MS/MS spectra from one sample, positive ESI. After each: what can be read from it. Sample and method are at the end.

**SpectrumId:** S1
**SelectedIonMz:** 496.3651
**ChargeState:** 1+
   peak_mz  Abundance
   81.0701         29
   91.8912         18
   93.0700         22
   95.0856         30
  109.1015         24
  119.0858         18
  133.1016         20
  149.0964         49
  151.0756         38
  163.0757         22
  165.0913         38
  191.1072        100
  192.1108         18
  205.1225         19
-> C28H50NO6+; most likely C28H46O6 as [M+NH4]+. No structure assigned. (p = 0.93). tR 297 s.
Peak assignments: 205.1225 = C13H17O2+ | 191.1072 = C12H15O2+ | 165.0913 = C10H13O2+ | 163.0757 = C10H11O2+ | 151.0756 = C9H11O2+ | 149.0964 = C10H13O+ | 133.1016 = C10H13+ | 119.0858 = C9H11+ | 109.1015 = C8H13+ | 95.0856 = C7H11+ | 93.0700 = C7H9+ | 81.0701 = C6H9+

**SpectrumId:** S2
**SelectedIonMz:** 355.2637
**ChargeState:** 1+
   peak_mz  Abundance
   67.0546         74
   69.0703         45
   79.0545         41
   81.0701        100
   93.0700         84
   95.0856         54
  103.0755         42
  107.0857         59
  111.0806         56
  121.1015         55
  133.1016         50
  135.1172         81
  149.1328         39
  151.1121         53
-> The ion is C24H35O2+. May be an in-source fragment. (p = 0.90). tR 302 s.
Peak assignments: 151.1121 = C10H15O+ | 149.1328 = C11H17+ | 135.1172 = C10H15+ | 133.1016 = C10H13+ | 121.1015 = C9H13+ | 111.0806 = C7H11O+ | 107.0857 = C8H11+ | 103.0755 = C5H11O2+ | 95.0856 = C7H11+ | 93.0700 = C7H9+ | 81.0701 = C6H9+ | 79.0545 = C6H7+ | 69.0703 = C5H9+ | 67.0546 = C5H7+

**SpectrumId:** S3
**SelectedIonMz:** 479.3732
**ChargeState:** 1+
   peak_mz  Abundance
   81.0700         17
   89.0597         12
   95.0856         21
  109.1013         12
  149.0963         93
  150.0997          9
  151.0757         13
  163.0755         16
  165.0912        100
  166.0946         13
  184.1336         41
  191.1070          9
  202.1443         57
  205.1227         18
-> C29H51O5+; most likely C29H50O5 as [M+H]+. No structure assigned. Class: Prenol lipids. (p = 0.94). tR 347 s.
Peak assignments: 205.1227 = C13H17O2+ | 191.1070 = C12H15O2+ | 165.0912 = C10H13O2+ | 163.0755 = C10H11O2+ | 151.0757 = C9H11O2+ | 149.0963 = C10H13O+ | 109.1013 = C8H13+ | 95.0856 = C7H11+ | 81.0700 = C6H9+
Candidates for C29H50O5 [M+H]+, with the chance of each: Cc1c(C)c2c(c(C)c1O)CCC(C)(CCCC(C)CCCC(C)(O)CCC(O)C(C)(C)O)O2 (30%) | CCC(O)C(O)CCC(C)(O)CCCC(C)CCCC1(C)CCc2c(C)c(O)c(C)c(C)c2O1 (7%) | Cc1c(C)c2c(c(C)c1O)CCC(C)(CCCC(CO)CCCC(CO)CCCC(C)CO)O2 (5%) | other (58%)

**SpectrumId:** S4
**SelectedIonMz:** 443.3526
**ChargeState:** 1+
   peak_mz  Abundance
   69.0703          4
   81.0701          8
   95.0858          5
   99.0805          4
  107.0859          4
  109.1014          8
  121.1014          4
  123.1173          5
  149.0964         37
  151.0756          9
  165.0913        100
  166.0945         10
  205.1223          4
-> The ion is C29H47O3+. Class: Prenol lipids. (p = 1.00). tR 311 s.
Peak assignments: 165.0913 = C10H13O2+ | 151.0756 = C9H11O2+ | 149.0964 = C10H13O+ | 123.1173 = C9H15+ | 121.1014 = C9H13+ | 109.1014 = C8H13+ | 107.0859 = C8H11+ | 99.0805 = C6H11O+ | 95.0858 = C7H11+ | 81.0701 = C6H9+
Candidates, with the chance of each: 13'-carboxy-alpha-tocopherol, Cc1c(C)c2c(c(C)c1O)CCC(C)(CCCC(C)CCCC(C)CCCC(C)C(=O)O)O2 as [M+H-H2O]+ (14%) | CC(C)=CCCC(C)=CCCC(C)=CCCC(C)(O)CCc1c(C)c(O)c(C)c(C)c1O as [M+H]+ (13%) | other (73%)

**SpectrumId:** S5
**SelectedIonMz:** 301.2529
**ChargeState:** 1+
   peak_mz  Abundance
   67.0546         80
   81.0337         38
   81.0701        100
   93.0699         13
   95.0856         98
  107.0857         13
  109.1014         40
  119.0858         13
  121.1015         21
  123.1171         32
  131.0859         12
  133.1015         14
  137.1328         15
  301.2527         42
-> The ion is C21H33O+. (p = 0.99). tR 298 s.
Peak assignments: 301.2527 = C21H33O+ (precursor) | 137.1328 = C10H17+ (C11H16O lost) | 133.1015 = C10H13+ (C11H20O lost) | 131.0859 = C10H11+ (C11H22O lost) | 123.1171 = C9H15+ (C12H18O lost) | 121.1015 = C9H13+ (C12H20O lost) | 119.0858 = C9H11+ (C12H22O lost) | 109.1014 = C8H13+ (C13H20O lost) | 107.0857 = C8H11+ (C13H22O lost) | 95.0856 = C7H11+ | 93.0699 = C7H9+ | 81.0701 = C6H9+ | 81.0337 = C5H5O+ | 67.0546 = C5H7+

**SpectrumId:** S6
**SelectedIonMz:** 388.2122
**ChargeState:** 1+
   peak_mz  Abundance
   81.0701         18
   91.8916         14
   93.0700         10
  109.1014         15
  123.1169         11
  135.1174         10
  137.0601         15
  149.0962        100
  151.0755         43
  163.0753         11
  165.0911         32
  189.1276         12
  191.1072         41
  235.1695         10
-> The ion is C22H30NO5+. (p = 0.96). tR 331 s.
Peak assignments: 235.1695 = C15H23O2+ (C7H7NO3 lost) | 191.1072 = C12H15O2+ (C10H15NO3 lost) | 189.1276 = C13H17O+ (C9H13NO4 lost) | 165.0911 = C10H13O2+ | 163.0753 = C10H11O2+ | 151.0755 = C9H11O2+ | 149.0962 = C10H13O+ | 137.0601 = C8H9O2+ | 135.1174 = C10H15+ | 123.1169 = C9H15+ | 109.1014 = C8H13+ | 93.0700 = C7H9+ | 81.0701 = C6H9+

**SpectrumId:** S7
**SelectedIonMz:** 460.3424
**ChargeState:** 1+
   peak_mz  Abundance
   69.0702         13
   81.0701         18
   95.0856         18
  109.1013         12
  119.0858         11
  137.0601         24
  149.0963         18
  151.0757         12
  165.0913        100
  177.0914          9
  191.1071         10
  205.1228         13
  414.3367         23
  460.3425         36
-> Tentative composition C28H46NO4+. (p = 0.83). tR 330 s.
Peak assignments: 460.3425 = C28H46NO4+ (precursor) | 414.3367 = C27H44NO2+ (CH2O2 lost) | 205.1228 = C13H17O2+ | 191.1071 = C12H15O2+ | 177.0914 = C11H13O2+ | 165.0913 = C10H13O2+ | 151.0757 = C9H11O2+ | 149.0963 = C10H13O+ | 137.0601 = C8H9O2+ | 119.0858 = C9H11+ | 109.1013 = C8H13+ | 95.0856 = C7H11+ | 81.0701 = C6H9+ | 69.0702 = C5H9+

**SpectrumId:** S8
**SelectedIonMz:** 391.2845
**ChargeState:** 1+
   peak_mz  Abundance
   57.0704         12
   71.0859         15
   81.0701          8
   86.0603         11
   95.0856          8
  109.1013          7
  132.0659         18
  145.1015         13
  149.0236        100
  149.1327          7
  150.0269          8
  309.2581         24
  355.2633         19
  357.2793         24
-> The ion is C24H39O4+. May be an in-source fragment. (p = 1.00). tR 297 s.
Peak assignments: 355.2633 = C24H35O2+ (2 H2O lost) | 309.2581 = C23H33+ (CH6O4 lost) | 149.1327 = C11H17+ | 149.0236 = C8H5O3+ | 145.1015 = C11H13+ | 109.1013 = C8H13+ | 95.0856 = C7H11+ | 81.0701 = C6H9+ | 71.0859 = C5H11+ | 57.0704 = C4H9+

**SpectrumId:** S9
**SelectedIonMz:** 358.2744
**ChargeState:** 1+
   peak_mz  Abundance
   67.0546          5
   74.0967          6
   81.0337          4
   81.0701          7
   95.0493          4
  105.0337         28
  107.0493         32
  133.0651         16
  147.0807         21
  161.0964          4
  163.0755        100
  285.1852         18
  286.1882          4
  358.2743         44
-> Tentative composition C23H36NO2+. (p = 0.84). tR 343 s.
Peak assignments: 358.2743 = C23H36NO2+ (precursor) | 285.1852 = C19H25O2+ (C4H11N lost) | 163.0755 = C10H11O2+ (C13H25N lost) | 147.0807 = C10H11O+ | 133.0651 = C9H9O+ | 107.0493 = C7H7O+ | 105.0337 = C7H5O+ | 81.0701 = C6H9+ | 81.0337 = C5H5O+ | 74.0967 = C4H12N+ | 67.0546 = C5H7+

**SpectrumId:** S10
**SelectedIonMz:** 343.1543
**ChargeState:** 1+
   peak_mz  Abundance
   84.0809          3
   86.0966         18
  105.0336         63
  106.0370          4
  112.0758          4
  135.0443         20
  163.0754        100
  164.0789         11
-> Unassigned. tR 341 s.

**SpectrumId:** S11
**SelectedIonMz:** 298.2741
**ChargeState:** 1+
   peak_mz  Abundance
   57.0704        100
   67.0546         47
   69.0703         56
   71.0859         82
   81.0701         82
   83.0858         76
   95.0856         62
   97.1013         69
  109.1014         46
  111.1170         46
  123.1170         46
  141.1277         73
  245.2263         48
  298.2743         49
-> The ion is C18H36NO2+. Class: Fatty Acyls. (p = 1.00). tR 338 s.
Peak assignments: 298.2743 = C18H36NO2+ (precursor) | 245.2263 = C18H29+ (2 H2O + NH3 lost) | 141.1277 = C9H17O+ (C9H19NO lost) | 123.1170 = C9H15+ (C9H21NO2 lost) | 111.1170 = C8H15+ (C10H21NO2 lost) | 109.1014 = C8H13+ (C10H23NO2 lost) | 97.1013 = C7H13+ | 95.0856 = C7H11+ | 83.0858 = C6H11+ | 81.0701 = C6H9+ | 71.0859 = C5H11+ | 69.0703 = C5H9+ | 67.0546 = C5H7+ | 57.0704 = C4H9+

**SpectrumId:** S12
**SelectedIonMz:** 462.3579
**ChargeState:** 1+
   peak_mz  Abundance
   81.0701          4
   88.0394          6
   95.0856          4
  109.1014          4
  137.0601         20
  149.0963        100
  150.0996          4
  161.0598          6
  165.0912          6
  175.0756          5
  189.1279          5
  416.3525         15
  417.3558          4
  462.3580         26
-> C28H48NO4+; most likely C28H47NO4 as [M+H]+. No structure assigned. (p = 0.84). tR 347 s.
Peak assignments: 462.3580 = C28H48NO4+ (precursor) | 416.3525 = C27H46NO2+ (CH2O2 lost) | 189.1279 = C13H17O+ | 175.0756 = C11H11O2+ | 165.0912 = C10H13O2+ | 161.0598 = C10H9O2+ | 149.0963 = C10H13O+ | 137.0601 = C8H9O2+ | 88.0394 = C3H6NO2+

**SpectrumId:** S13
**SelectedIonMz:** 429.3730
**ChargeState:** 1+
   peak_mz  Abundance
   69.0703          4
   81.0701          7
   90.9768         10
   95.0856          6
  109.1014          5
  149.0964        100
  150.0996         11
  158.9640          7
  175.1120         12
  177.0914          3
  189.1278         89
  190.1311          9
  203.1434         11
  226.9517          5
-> The ion is C29H49O2+. Class: Prenol lipids. (p = 1.00). tR 321 s.
Peak assignments: 203.1434 = C14H19O+ | 189.1278 = C13H17O+ | 175.1120 = C12H15O+ | 149.0964 = C10H13O+ | 109.1014 = C8H13+ | 95.0856 = C7H11+ | 81.0701 = C6H9+

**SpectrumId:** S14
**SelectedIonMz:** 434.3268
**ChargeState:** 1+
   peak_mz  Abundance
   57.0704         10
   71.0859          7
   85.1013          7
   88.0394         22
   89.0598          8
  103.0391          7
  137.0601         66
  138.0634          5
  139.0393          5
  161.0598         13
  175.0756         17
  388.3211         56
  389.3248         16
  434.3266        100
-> The ion is C26H44NO4+. (p = 0.99). tR 319 s.
Peak assignments: 434.3266 = C26H44NO4+ (precursor) | 388.3211 = C25H42NO2+ (CH2O2 lost) | 175.0756 = C11H11O2+ | 161.0598 = C10H9O2+ | 139.0393 = C7H7O3+ | 137.0601 = C8H9O2+ | 103.0391 = C4H7O3+ | 88.0394 = C3H6NO2+ | 85.1013 = C6H13+ | 71.0859 = C5H11+ | 57.0704 = C4H9+

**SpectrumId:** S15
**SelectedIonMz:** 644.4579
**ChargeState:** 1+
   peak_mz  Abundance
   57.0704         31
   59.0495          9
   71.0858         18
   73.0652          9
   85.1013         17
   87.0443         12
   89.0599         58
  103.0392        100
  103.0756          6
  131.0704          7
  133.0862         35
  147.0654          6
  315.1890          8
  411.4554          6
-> C31H66NO12+; most likely C31H62O12 as [M+NH4]+. No structure assigned. Class: Carboxylic acids and derivatives. (p = 0.99). tR 342 s.
Peak assignments: 411.4554 = C28H59O+ | 147.0654 = C6H11O4+ | 133.0862 = C6H13O3+ | 131.0704 = C6H11O3+ | 103.0756 = C5H11O2+ | 103.0392 = C4H7O3+ | 89.0599 = C4H9O2+ | 87.0443 = C4H7O2+ | 85.1013 = C6H13+ | 73.0652 = C4H9O+ | 71.0858 = C5H11+ | 59.0495 = C3H7O+ | 57.0704 = C4H9+
Candidates for C31H62O12 [M+NH4]+, with the chance of each: CCCCCCCCCCCOCCOCCOCCOCCOCCOCCOCCOCCOCCOCC(=O)O (49%) | other (51%)

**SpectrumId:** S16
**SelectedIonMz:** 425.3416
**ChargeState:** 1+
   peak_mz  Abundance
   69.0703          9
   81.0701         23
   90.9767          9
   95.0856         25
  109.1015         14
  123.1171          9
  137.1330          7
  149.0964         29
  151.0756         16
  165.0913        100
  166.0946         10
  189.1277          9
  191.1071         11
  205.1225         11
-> The ion is C29H45O2+. Class: Prenol lipids. (p = 1.00). tR 333 s.
Peak assignments: 205.1225 = C13H17O2+ | 191.1071 = C12H15O2+ | 189.1277 = C13H17O+ | 165.0913 = C10H13O2+ | 151.0756 = C9H11O2+ | 149.0964 = C10H13O+ | 137.1330 = C10H17+ | 123.1171 = C9H15+ | 109.1015 = C8H13+ | 95.0856 = C7H11+ | 81.0701 = C6H9+ | 69.0703 = C5H9+

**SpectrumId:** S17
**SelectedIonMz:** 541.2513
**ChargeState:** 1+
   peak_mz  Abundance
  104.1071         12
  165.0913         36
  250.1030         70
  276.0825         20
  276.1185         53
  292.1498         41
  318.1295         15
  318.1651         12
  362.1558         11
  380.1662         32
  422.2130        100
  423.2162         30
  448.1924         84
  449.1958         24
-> The ion is C33H34FN2O4+. Class: Pyrroles. (p = 1.00). tR 308 s.
Peak assignments: 318.1651 = C22H21FN+ | 318.1295 = C21H17FNO+ | 292.1498 = C20H19FN+ | 276.1185 = C19H15FN+ | 276.0825 = C18H11FNO+ | 250.1030 = C17H13FN+ | 165.0913 = C10H13O2+ | 104.1071 = C5H14NO+

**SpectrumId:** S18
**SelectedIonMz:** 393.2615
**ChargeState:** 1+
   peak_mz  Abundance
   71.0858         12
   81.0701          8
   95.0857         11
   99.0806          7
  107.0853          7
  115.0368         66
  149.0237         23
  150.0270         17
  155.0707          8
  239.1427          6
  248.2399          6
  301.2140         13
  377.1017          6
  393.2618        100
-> C21H38NaO5+; most likely C21H38O5 as [M+Na]+. No structure assigned. (p = 0.92). tR 307 s.
Peak assignments: 393.2618 = C21H38NaO5+ (precursor) | 301.2140 = C18H30NaO2+ (C3H8O3 lost) | 155.0707 = C8H11O3+ | 115.0368 = C3H8NaO3+ | 107.0853 = C8H11+ | 99.0806 = C6H11O+ | 95.0857 = C7H11+ | 81.0701 = C6H9+ | 71.0858 = C5H11+
Candidates for C21H38O5 [M+Na]+, with the chance of each: 2-(2,3-dihydroxypropoxy)octadeca-9,12-dienoic acid, CCCCCC=CCC=CCCCCCCC(OCC(O)CO)C(=O)O (7%) | 3-(2,3-dihydroxypropoxy)octadeca-9,12-dienoic acid, CCCCCC=CCC=CCCCCCC(CC(=O)O)OCC(O)CO (4%) | other (89%)

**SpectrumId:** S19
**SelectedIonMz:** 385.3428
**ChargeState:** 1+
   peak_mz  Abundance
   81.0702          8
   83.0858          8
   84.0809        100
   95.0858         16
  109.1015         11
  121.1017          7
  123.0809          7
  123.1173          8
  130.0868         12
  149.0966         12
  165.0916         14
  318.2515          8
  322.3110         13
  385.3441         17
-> C22H45N2O3+; most likely C22H44N2O3 as [M+H]+. No structure assigned. Class: Carboxylic acids and derivatives. (p = 0.84). tR 312 s.
Peak assignments: 385.3441 = C22H45N2O3+ (precursor) | 322.3110 = C21H40NO+ (CH5NO2 lost) | 165.0916 = C10H13O2+ | 149.0966 = C10H13O+ | 130.0868 = C6H12NO2+ | 123.1173 = C9H15+ | 123.0809 = C8H11O+ | 121.1017 = C9H13+ | 109.1015 = C8H13+ | 95.0858 = C7H11+ | 84.0809 = C5H10N+ | 83.0858 = C6H11+ | 81.0702 = C6H9+
Candidates for C22H44N2O3 [M+H]+, with the chance of each: 2-amino-6-(hexadecanoylamino)hexanoic acid, CCCCCCCCCCCCCCCC(=O)NCCCCC(N)C(=O)O (27%) | Lys-C16:0, CCCCCCCCCCCCCCCC(=O)NC(CCCCN)C(=O)O (7%) | other (66%)

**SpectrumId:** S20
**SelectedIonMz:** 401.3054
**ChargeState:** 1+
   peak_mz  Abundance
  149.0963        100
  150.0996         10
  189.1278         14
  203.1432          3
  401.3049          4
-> The ion is C26H41O3+. (p = 0.94). tR 331 s.
Peak assignments: 401.3049 = C26H41O3+ (precursor) | 189.1278 = C13H17O+ | 149.0963 = C10H13O+

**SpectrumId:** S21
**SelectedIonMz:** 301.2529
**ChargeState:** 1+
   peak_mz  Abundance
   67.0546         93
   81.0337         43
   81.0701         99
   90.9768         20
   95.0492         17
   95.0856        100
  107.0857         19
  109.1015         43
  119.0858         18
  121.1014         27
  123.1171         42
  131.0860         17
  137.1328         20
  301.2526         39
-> The ion is C21H33O+. (p = 0.99). tR 328 s.
Peak assignments: 301.2526 = C21H33O+ (precursor) | 137.1328 = C10H17+ (C11H16O lost) | 131.0860 = C10H11+ (C11H22O lost) | 123.1171 = C9H15+ (C12H18O lost) | 121.1014 = C9H13+ (C12H20O lost) | 119.0858 = C9H11+ (C12H22O lost) | 109.1015 = C8H13+ (C13H20O lost) | 107.0857 = C8H11+ (C13H22O lost) | 95.0856 = C7H11+ | 95.0492 = C6H7O+ | 81.0701 = C6H9+ | 81.0337 = C5H5O+ | 67.0546 = C5H7+

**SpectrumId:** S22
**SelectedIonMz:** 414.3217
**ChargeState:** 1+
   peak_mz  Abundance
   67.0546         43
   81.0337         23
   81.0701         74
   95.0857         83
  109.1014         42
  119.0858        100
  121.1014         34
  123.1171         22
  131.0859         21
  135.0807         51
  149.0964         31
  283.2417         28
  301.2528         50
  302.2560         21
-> C23H44NO5+; most likely C23H40O5 as [M+NH4]+. No structure assigned. (p = 0.92). tR 332 s.
Peak assignments: 301.2528 = C21H33O+ (C2H11NO4 lost) | 283.2417 = C21H31+ (C2H13NO5 lost) | 149.0964 = C10H13O+ | 135.0807 = C9H11O+ | 131.0859 = C10H11+ | 123.1171 = C9H15+ | 121.1014 = C9H13+ | 119.0858 = C9H11+ | 109.1014 = C8H13+ | 95.0857 = C7H11+ | 81.0701 = C6H9+ | 81.0337 = C5H5O+ | 67.0546 = C5H7+

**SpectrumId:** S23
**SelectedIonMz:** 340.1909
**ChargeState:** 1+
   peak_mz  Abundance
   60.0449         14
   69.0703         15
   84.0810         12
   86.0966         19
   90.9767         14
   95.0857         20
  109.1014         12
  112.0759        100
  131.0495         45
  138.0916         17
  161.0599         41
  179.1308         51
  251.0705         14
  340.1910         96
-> The ion is C21H26NO3+. Class: Benzodioxoles. (p = 0.99). tR 325 s.
Peak assignments: 340.1910 = C21H26NO3+ (precursor) | 179.1308 = C11H17NO+• | 161.0599 = C10H9O2+ (C11H17NO lost) | 138.0916 = C8H12NO+ | 131.0495 = C9H7O+ | 112.0759 = C6H10NO+ | 109.1014 = C8H13+ | 95.0857 = C7H11+ | 86.0966 = C5H12N+ | 84.0810 = C5H10N+ | 69.0703 = C5H9+ | 60.0449 = C2H6NO+

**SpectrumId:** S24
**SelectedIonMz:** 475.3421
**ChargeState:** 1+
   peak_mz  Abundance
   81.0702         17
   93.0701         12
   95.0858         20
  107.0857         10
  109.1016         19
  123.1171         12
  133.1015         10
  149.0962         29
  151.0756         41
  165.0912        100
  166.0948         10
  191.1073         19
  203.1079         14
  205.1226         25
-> Tentative composition C29H47O5+. (p = 0.80). tR 325 s.
Peak assignments: 205.1226 = C13H17O2+ | 203.1079 = C13H15O2+ | 191.1073 = C12H15O2+ | 165.0912 = C10H13O2+ | 151.0756 = C9H11O2+ | 149.0962 = C10H13O+ | 133.1015 = C10H13+ | 123.1171 = C9H15+ | 109.1016 = C8H13+ | 107.0857 = C8H11+ | 95.0858 = C7H11+ | 93.0701 = C7H9+ | 81.0702 = C6H9+

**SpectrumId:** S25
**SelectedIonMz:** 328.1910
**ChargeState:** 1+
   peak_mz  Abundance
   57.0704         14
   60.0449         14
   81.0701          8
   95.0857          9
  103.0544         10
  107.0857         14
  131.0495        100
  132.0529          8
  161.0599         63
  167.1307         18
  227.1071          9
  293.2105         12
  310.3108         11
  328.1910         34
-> The ion is C20H26NO3+. Class: Benzodioxoles. (p = 1.00). tR 315 s.
Peak assignments: 328.1910 = C20H26NO3+ (precursor) | 227.1071 = C15H15O2+ (C5H11NO lost) | 161.0599 = C10H9O2+ (C10H17NO lost) | 131.0495 = C9H7O+ (C11H19NO2 lost) | 107.0857 = C8H11+ | 103.0544 = C8H7+ | 95.0857 = C7H11+ | 81.0701 = C6H9+ | 60.0449 = C2H6NO+ | 57.0704 = C4H9+

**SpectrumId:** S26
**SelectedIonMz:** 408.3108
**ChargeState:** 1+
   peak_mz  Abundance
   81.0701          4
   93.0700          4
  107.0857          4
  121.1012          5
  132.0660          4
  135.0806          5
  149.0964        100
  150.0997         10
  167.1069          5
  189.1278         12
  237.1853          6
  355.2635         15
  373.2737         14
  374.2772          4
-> C24H42NO4+; most likely C24H38O4 as [M+NH4]+. No structure assigned. (p = 0.96). tR 310 s.
Peak assignments: 373.2737 = C24H37O3+ (H2O + NH3 lost) | 355.2635 = C24H35O2+ (2 H2O + NH3 lost) | 237.1853 = C15H25O2+ (C9H17NO2 lost) | 189.1278 = C13H17O+ | 167.1069 = C10H15O2+ | 149.0964 = C10H13O+ | 135.0806 = C9H11O+ | 121.1012 = C9H13+ | 107.0857 = C8H11+

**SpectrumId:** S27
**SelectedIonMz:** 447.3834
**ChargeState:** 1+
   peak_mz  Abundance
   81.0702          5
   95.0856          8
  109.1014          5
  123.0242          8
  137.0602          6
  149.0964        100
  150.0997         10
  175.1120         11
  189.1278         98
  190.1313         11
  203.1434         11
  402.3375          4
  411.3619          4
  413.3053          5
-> The ion is C29H51O3+. Class: Prenol lipids. (p = 1.00). tR 328 s.
Peak assignments: 203.1434 = C14H19O+ | 189.1278 = C13H17O+ | 175.1120 = C12H15O+ | 149.0964 = C10H13O+ | 137.0602 = C8H9O2+ | 109.1014 = C8H13+ | 95.0856 = C7H11+ | 81.0702 = C6H9+

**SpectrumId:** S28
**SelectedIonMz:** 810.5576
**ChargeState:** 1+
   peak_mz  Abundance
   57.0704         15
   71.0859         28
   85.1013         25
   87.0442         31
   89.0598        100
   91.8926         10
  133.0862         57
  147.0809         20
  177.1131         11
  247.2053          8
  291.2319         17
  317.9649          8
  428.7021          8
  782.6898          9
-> C41H80NO14+; most likely C41H76O14 as [M+NH4]+. No structure assigned. Class: Phenol ethers. (p = 0.94). tR 346 s.
Peak assignments: 291.2319 = C19H31O2+ | 247.2053 = C17H27O+ | 177.1131 = C8H17O4+ | 147.0809 = C10H11O+ | 133.0862 = C6H13O3+ | 89.0598 = C4H9O2+ | 87.0442 = C4H7O2+ | 85.1013 = C6H13+ | 71.0859 = C5H11+ | 57.0704 = C4H9+
Candidates for C41H76O14 [M+NH4]+, with the chance of each: CCCCCCCCCc1ccc(OCCOCCOCCOCCOCCOCCOCCOCCOCCOCCOCCOCCOCCO)cc1 (44%) | CCCCCC(C)(CC)c1ccc(OCCOCCOCCOCCOCCOCCOCCOCCOCCOCCOCCOCCOCCO)cc1 (4%) | CCCCCCC(C)(C)c1ccc(OCCOCCOCCOCCOCCOCCOCCOCCOCCOCCOCCOCCOCCO)cc1 (4%) | CCC(C)CCC(CC)c1ccc(OCCOCCOCCOCCOCCOCCOCCOCCOCCOCCOCCOCCOCCO)cc1 (3%) | other (45%)

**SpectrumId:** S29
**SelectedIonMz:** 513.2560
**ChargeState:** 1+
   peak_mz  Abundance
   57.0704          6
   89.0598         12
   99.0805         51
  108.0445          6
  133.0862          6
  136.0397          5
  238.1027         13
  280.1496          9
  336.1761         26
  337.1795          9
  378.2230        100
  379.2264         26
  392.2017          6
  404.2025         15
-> Tentative composition C32H34FN2O3+. This ion alone may not settle the call. (p = 0.63). tR 345 s.
Peak assignments: 280.1496 = C19H19FN+ | 238.1027 = C16H13FN+ | 108.0445 = C6H6NO+ | 99.0805 = C6H11O+ | 57.0704 = C4H9+

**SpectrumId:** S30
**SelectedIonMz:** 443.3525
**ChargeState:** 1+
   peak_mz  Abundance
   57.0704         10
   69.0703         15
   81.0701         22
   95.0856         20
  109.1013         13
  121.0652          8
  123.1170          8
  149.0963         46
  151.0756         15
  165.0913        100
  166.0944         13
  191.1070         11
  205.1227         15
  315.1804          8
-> The ion is C29H47O3+. Class: Prenol lipids. (p = 1.00). tR 333 s.
Peak assignments: 205.1227 = C13H17O2+ | 191.1070 = C12H15O2+ | 165.0913 = C10H13O2+ | 151.0756 = C9H11O2+ | 149.0963 = C10H13O+ | 123.1170 = C9H15+ | 121.0652 = C8H9O+ | 109.1013 = C8H13+ | 95.0856 = C7H11+ | 81.0701 = C6H9+ | 69.0703 = C5H9+ | 57.0704 = C4H9+
Candidates, with the chance of each: 13'-carboxy-alpha-tocopherol, Cc1c(C)c2c(c(C)c1O)CCC(C)(CCCC(C)CCCC(C)CCCC(C)C(=O)O)O2 as [M+H-H2O]+ (14%) | CC(C)=CCCC(C)=CCCC(C)=CCCC(C)(O)CCc1c(C)c(O)c(C)c(C)c1O as [M+H]+ (13%) | other (73%)

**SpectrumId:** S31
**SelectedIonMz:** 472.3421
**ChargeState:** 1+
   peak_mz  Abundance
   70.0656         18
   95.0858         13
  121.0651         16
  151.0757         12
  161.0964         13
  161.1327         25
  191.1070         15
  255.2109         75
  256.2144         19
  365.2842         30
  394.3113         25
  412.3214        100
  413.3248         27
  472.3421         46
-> The ion is C29H46NO4+. Class: Steroids and steroid derivatives. (p = 1.00). tR 313 s.
Peak assignments: 472.3421 = C29H46NO4+ (precursor) | 412.3214 = C27H42NO2+ (C2H4O2 lost) | 394.3113 = C27H40NO+ (C2H6O3 lost) | 365.2842 = C26H37O+ (C3H9NO3 lost) | 255.2109 = C19H27+ | 191.1070 = C12H15O2+ | 161.1327 = C12H17+ | 161.0964 = C11H13O+ | 151.0757 = C9H11O2+ | 121.0651 = C8H9O+ | 95.0858 = C7H11+ | 70.0656 = C4H8N+

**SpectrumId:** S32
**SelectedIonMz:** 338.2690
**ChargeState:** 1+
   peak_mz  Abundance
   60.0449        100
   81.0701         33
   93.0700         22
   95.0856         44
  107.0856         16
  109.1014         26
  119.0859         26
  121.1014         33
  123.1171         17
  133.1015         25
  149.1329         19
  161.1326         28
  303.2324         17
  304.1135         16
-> The ion is C20H36NO3+. (p = 1.00). tR 328 s.
Peak assignments: 303.2324 = C20H31O2+ (H2O + NH3 lost) | 161.1326 = C12H17+ (C8H19NO3 lost) | 149.1329 = C11H17+ (C9H19NO3 lost) | 133.1015 = C10H13+ | 123.1171 = C9H15+ | 121.1014 = C9H13+ | 119.0859 = C9H11+ | 109.1014 = C8H13+ | 107.0856 = C8H11+ | 95.0856 = C7H11+ | 93.0700 = C7H9+ | 81.0701 = C6H9+

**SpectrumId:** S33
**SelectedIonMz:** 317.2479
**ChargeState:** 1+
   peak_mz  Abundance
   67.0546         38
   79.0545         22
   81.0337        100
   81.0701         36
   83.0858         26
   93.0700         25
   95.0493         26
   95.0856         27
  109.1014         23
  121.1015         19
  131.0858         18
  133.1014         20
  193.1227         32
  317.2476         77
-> The ion is C21H33O2+. (p = 0.96). tR 316 s.
Peak assignments: 317.2476 = C21H33O2+ (precursor) | 193.1227 = C12H17O2+ (C9H16 lost) | 133.1014 = C10H13+ (C11H20O2 lost) | 131.0858 = C10H11+ (C11H22O2 lost) | 121.1015 = C9H13+ (C12H20O2 lost) | 109.1014 = C8H13+ | 95.0856 = C7H11+ | 95.0493 = C6H7O+ | 93.0700 = C7H9+ | 83.0858 = C6H11+ | 81.0701 = C6H9+ | 81.0337 = C5H5O+ | 79.0545 = C6H7+ | 67.0546 = C5H7+

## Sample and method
Species: Homo sapiens
MS platform: Q Exactive
Study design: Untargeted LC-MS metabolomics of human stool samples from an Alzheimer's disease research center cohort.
Material: stool
Project: U19 Stanford ADRC Samples
